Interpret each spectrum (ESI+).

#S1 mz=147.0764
84.0450[100][C4H6NO+ (CH5NO2 lost)] 84.0814[12] 102.0553[12][C4H8NO2+ (CH3NO lost)] 130.0500[36][C5H8NO3+ (NH3 lost)]
Neutral formula C5H10N2O3 ([M+H]+); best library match Glutamine, SMILES NC(=O)CCC(N)C(=O)O. Belongs to Organic acids and derivatives > Carboxylic acids and derivatives. Retention 0.2 min.

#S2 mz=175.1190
60.0564[51] 70.0658[100][C4H8N+] 72.0815[8][C4H10N+] 98.0607[4][C5H8NO+ (CH7N3O lost)] 112.0874[8][C5H10N3+ (CH5NO2 lost)] 115.0868[4][C5H11N2O+ (CH4N2O lost)] 116.0708[49][C5H10NO2+ (piece *CCCC(N)C(=O)O)] 130.0976[21][C5H12N3O+ (CH3NO lost)] 134.0188[4] 157.0023[4] 157.1083[8][C6H13N4O+ (H2O lost)] 158.0924[14][C6H12N3O2+ (NH3 lost)] 159.0766[10] 175.1190[36][precursor]
Level 2: Arginine | C6H14N4O2 | [M+H]+ | N=C(N)NCCCC(N)C(=O)O Stereochemistry is not determined. Class: Organic acids and derivatives / Carboxylic acids and derivatives. Retention 0.2 min.

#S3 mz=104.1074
58.0659[11][C3H8N+ dimethyliminium] 60.0452[1][C2H6NO+ (C3H8 lost)] 60.0816[26][C3H10N+ protonated trimethylamine] 61.0849[1] 69.0342[4] 86.0606[3] 87.0446[17] 104.1074[100][precursor]
[M]+ of C5H14NO: Choline, C[N+](C)(C)CCO. Likely class: Organonitrogen compounds. Retention 0.2 min.
Possible structures for C5H14NO [M]+ (probability): 0.96 Choline, C[N+](C)(C)CCO | 0.04 not listed

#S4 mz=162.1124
57.0343[2][C3H5O+] 60.0816[36][C3H10N+] 70.0658[29][C4H8N+ (C3H8O3 lost)] 79.0218[2] 84.0450[22][C4H6NO+ (C3H10O2 lost)] 85.0289[19][C4H5O2+ (C3H11NO lost)] 86.0606[2][C4H8NO+ (C3H8O2 lost)] 98.0604[8][C5H8NO+ (C2H8O2 lost)] 100.0217[2] 102.0917[13][C5H12NO+ (C2H4O2 lost)] 103.0394[41][C4H7O3+ (C3H9N lost)] 112.0871[3] 116.0708[6][C5H10NO2+ (C2H6O lost)] 120.9663[7] 130.0499[3] 137.9725[2] 144.0657[3] 162.1125[100][precursor]
Composition C7H16NO3+; not identified further. Retention 0.3 min.

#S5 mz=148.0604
56.0503[8][C3H6N+ (C2H4O4 lost)] 84.0450[100][C4H6NO+ (CH2O2 + H2O lost)] 85.0483[6] 102.0554[17][C4H8NO2+ (CH2O2 lost)] 130.0500[27][C5H8NO3+ (H2O lost)]
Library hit: glutamic acid; C5H9NO4; [M+H]+; NC(CCC(=O)O)C(=O)O. Compound class: Carboxylic acids and derivatives. Retention 0.3 min.

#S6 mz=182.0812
91.0548[9][C7H7+ (C2H5NO3 lost)] 113.9640[9] 119.0494[32][C8H7O+ (CH5NO2 lost)] 123.0443[33][C7H7O2+ (C2H5NO lost)] 124.0480[5] 136.0758[100][C8H10NO+ (CH2O2 lost)] 137.0789[8] 147.0440[27][C9H7O2+ (H2O + NH3 lost)] 165.0547[23][C9H9O3+ (NH3 lost)]
C9H11NO3, seen as [M+H]+. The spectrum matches Tyrosine, NC(Cc1ccc(O)cc1)C(=O)O (MSI level 2). Class: Organic acids and derivatives > Carboxylic acids and derivatives. Retention 0.3 min.

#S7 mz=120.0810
79.0218[5] 91.0547[4][C7H7+ (CH3N lost)] 93.0704[12][C7H9+ (HCN lost)] 95.0495[1] 103.0546[31][C8H7+ (NH3 lost)] 104.0579[2] 120.0810[100]
Composition C8H10N+; not identified further. Retention 0.5 min.

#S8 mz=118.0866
57.9899[5] 58.0659[15][C3H8N+ (C2H4O2 lost)] 59.0737[15] 60.0453[7][C2H6NO+ (C3H6O lost)] 60.9715[5] 62.0151[6] 64.9022[6] 72.0815[27][C4H10N+ (CH2O2 lost)] 79.0218[6] 98.9295[6] 113.9641[12] 118.0865[100][precursor]
Composition C5H12NO2+; not identified further. Retention 2.5 min.

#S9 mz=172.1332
57.0587[5] 64.0922[5] 67.0549[81][C5H7+] 81.0707[10][C6H9+ (C3H9NO2 lost)] 88.9967[5] 90.9037[6] 95.0864[6][C7H11+ (C2H7NO2 lost)] 109.1015[100][C8H13+ (CH5NO2 lost)] 110.1049[10] 111.0810[6][C7H11O+ (C2H7NO lost)] 113.0146[5] 113.9641[6] 119.0862[5][C9H11+ (2 H2O + NH3 lost)] 131.9303[13] 135.0874[5] 137.0962[7][C9H13O+ (H2O + NH3 lost)] 148.1680[6] 155.1070[15][C9H15O2+ (NH3 lost)]
Composition C9H18NO2+; not identified further. Retention 2.6 min.

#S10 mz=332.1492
105.0338[11][C7H5O+ benzoyl] 149.0598[100][C9H9O2+ (piece *CCOC(=O)c1ccccc1)] 150.0631[11]
[M+NH4]+ of C18H18O5: Diethylene glycol dibenzoate, O=C(OCCOCCOC(=O)c1ccccc1)c1ccccc1. Likely class: Benzene and substituted derivatives. Retention 5.0 min.
Possible structures for C18H18O5 [M+NH4]+ (probability): 0.97 Diethylene glycol dibenzoate, O=C(OCCOCCOC(=O)c1ccccc1)c1ccccc1 | 0.03 not listed

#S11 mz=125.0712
83.0610[12][C4H7N2+ (C2H2O lost)] 84.0450[40][C4H6NO+ (C2H3N lost)] 86.0583[7] 97.8702[8] 98.9499[8] 125.0712[100][precursor]
Composition C6H9N2O+; not identified further. Retention 7.6 min.

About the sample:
Organism or sample type: Homo sapiens
Acquired on: Q Exactive
Study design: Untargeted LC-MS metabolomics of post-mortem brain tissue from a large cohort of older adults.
Material: brain tissue
Title: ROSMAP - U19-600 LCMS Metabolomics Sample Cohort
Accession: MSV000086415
